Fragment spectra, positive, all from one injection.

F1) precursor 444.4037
171.101	1.000 = C9H15O3+
395.351	0.566 = C25H47O3+ (loss of CH7NO)
377.341	0.526 = C25H45O2+ (loss of CH9NO2)
349.346	0.266 = C24H45O+ (loss of C2H9NO3)
125.096	0.253 = C8H13O+
303.304	0.215
85.101	0.154 = C6H13+
121.101	0.148 = C9H13+
83.086	0.135 = C6H11+
109.101	0.134 = C8H13+
321.315	0.131
95.085	0.121 = C7H11+
99.080	0.115 = C6H11O+
111.080	0.112 = C7H11O+
153.091	0.089 = C9H13O2+
97.101	0.084 = C7H13+
81.070	0.082 = C6H9+
107.085	0.076 = C8H11+
Interpretation: C26H54NO4+; most likely C26H50O4 as [M+NH4]+. No structure assigned. Estimated probability 0.98. tR 440 s.

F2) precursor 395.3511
109.101	1.000 = C8H13+
95.085	0.800 = C7H11+
123.117	0.724 = C9H15+
121.101	0.645 = C9H13+
85.101	0.627 = C6H13+
349.346	0.608 = C24H45O+ (loss of CH2O2)
377.342	0.607 = C25H45O2+ (loss of H2O)
81.070	0.577 = C6H9+
107.085	0.512 = C8H11+
171.100	0.502 = C9H15O3+
137.132	0.488 = C10H17+
83.086	0.475 = C6H11+
125.096	0.377 = C8H13O+
97.101	0.369 = C7H13+
99.080	0.286 = C6H11O+
277.288	0.285 = C20H37+
111.117	0.264 = C8H15+
111.080	0.248 = C7H11O+
Interpretation: Composition C25H47O3+; not identified further. Estimated probability 0.96. tR 441 s.

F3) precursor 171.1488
171.149	1.000 = precursor
89.071	0.631 = C3H9N2O+ (loss of C6H10)
100.112	0.154 = C6H14N+ (loss of C3H5NO)
83.086	0.115 = C6H11+ (loss of C3H8N2O)
111.080	0.054 = C7H11O+ (loss of C2H8N2)
147.969	0.053
Interpretation: C9H19N2O+; most likely C9H18N2O as [M+H]+. No structure assigned. Estimated probability 0.97. tR 445 s.
Ranked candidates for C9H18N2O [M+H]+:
- 1-Cyclohexyl-3-ethylurea, CCNC(=O)NC1CCCCC1: 0.24
- 2-amino-N-cyclohexylpropanamide, CC(N)C(=O)NC1CCCCC1: 0.07
- not listed: 0.69

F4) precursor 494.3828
476.372	1.000 = C29H50NO4+ (loss of H2O)
184.096	0.735 = C9H14NO3+
128.070	0.645 = C6H10NO2+
172.060	0.613 = C7H10NO4+
275.273	0.421 = C20H35+
220.133	0.402 = C13H18NO2+
95.085	0.363 = C7H11+
109.101	0.341 = C8H13+
440.352	0.330 = C29H46NO2+ (loss of 3 H2O)
280.154	0.299 = C15H22NO4+
121.101	0.251 = C9H13+
458.362	0.203 = C29H48NO3+ (loss of 2 H2O)
206.117	0.187 = C12H16NO2+
114.055	0.185 = C5H8NO2+
170.081	0.181 = C8H12NO3+
97.101	0.176 = C7H13+
85.101	0.173 = C6H13+
123.116	0.171 = C9H15+
Interpretation: C29H52NO5+; most likely C29H51NO5 as [M+H]+. No structure assigned. Estimated probability 0.85. tR 446 s.

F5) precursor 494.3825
476.372	1.000 = C29H50NO4+ (loss of H2O)
170.081	0.739 = C8H12NO3+
114.055	0.699 = C5H8NO2+
206.117	0.652 = C12H16NO2+
289.288	0.508 = C21H37+
158.044	0.452 = C6H8NO4+
266.138	0.433 = C14H20NO4+
95.085	0.402 = C7H11+
440.351	0.355 = C29H46NO2+ (loss of 3 H2O)
109.101	0.309 = C8H13+
121.101	0.258 = C9H13+
107.085	0.185 = C8H11+
224.128	0.179 = C12H18NO3+
123.116	0.177 = C9H15+
458.361	0.165 = C29H48NO3+ (loss of 2 H2O)
85.101	0.159 = C6H13+
97.101	0.151 = C7H13+
248.127	0.150 = C14H18NO3+
Interpretation: C29H52NO5+; most likely C29H51NO5 as [M+H]+. No structure assigned. Estimated probability 0.86. tR 452 s.

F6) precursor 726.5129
183.101	1.000 = C10H15O3+
143.070	0.776 = C7H11O3+
355.247	0.658 = C20H35O5+
337.236	0.557 = C20H33O4+
709.486	0.523 = C40H69O10+ (loss of NH3)
319.226	0.324 = C20H31O3+
177.164	0.313 = C13H21+
107.085	0.288 = C8H11+
125.096	0.272 = C8H13O+
125.059	0.258 = C7H9O2+
95.085	0.237 = C7H11+
195.174	0.237 = C13H23O+
121.101	0.220 = C9H13+
241.143	0.214 = C13H21O4+
171.102	0.182 = C9H15O3+
81.070	0.182 = C6H9+
109.101	0.178 = C8H13+
167.143	0.175 = C11H19O+
Interpretation: Composition C40H72NO10+; not identified further. Estimated probability 0.98. tR 460 s.

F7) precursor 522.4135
504.403	1.000 = C31H54NO4+ (loss of H2O)
184.096	0.445 = C9H14NO3+
128.070	0.369 = C6H10NO2+
172.060	0.356 = C7H10NO4+
468.383	0.285 = C31H50NO2+ (loss of 3 H2O)
220.133	0.275 = C13H18NO2+
198.112	0.266 = C10H16NO3+
142.086	0.241 = C7H12NO2+
186.076	0.234 = C8H12NO4+
95.085	0.219 = C7H11+
109.101	0.210 = C8H13+
280.154	0.185 = C15H22NO4+
303.304	0.172 = C22H39+
486.393	0.159 = C31H52NO3+ (loss of 2 H2O)
234.148	0.157 = C14H20NO2+
289.287	0.148 = C21H37+
107.085	0.134 = C8H11+
294.168	0.133 = C16H24NO4+
Interpretation: C31H56NO5+; most likely C31H55NO5 as [M+H]+. No structure assigned. Estimated probability 0.87. tR 463 s.

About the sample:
Sample origin: Homo sapiens
Acquired on: Q Exactive
Study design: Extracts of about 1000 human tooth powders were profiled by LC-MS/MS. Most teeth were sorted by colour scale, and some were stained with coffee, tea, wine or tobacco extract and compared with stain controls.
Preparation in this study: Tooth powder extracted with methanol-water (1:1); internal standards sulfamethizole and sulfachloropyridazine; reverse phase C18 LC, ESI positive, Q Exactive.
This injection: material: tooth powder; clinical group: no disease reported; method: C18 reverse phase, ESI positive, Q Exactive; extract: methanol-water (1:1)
Study: phase2 1000 teeth
Tags: Teeth, Stains
MassIVE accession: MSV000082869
